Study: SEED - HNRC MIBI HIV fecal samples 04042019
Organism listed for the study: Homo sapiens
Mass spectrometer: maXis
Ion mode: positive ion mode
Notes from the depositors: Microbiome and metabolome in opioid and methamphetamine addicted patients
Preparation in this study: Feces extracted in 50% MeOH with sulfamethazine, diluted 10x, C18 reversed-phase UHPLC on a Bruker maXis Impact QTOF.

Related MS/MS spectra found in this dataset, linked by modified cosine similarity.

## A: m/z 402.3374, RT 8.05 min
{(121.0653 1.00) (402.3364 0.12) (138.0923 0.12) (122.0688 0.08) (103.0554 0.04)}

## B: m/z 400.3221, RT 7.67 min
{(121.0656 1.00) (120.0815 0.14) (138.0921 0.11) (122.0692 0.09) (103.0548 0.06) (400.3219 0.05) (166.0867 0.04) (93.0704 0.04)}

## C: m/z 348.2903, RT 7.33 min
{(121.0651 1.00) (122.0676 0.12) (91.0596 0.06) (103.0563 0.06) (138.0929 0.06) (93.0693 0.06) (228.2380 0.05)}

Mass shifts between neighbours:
A vs C: delta m/z 54.0471, +C4H6
A vs B: delta m/z 2.0153, +H2

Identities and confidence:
C: Fragment formulas: 138.0929 C8H12NO+, 121.0651 C8H9O+. C22H37NO2, [M+H]+, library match (level 2). SMILES CCCCCCCCCCCCCC(=O)NCCc1ccc(O)cc1 Branching and double-bond position are not determined by this spectrum.
A: Assigned ions: 138.0923 C8H12NO+, 121.0653 C8H9O+. Likely formula C26H43NO2 ([M+H]+, ion C26H44NO2+). Class: Phenols.
B: Likely formula C26H41NO2 ([M+H]+, ion C26H42NO2+). Class: Phenols.
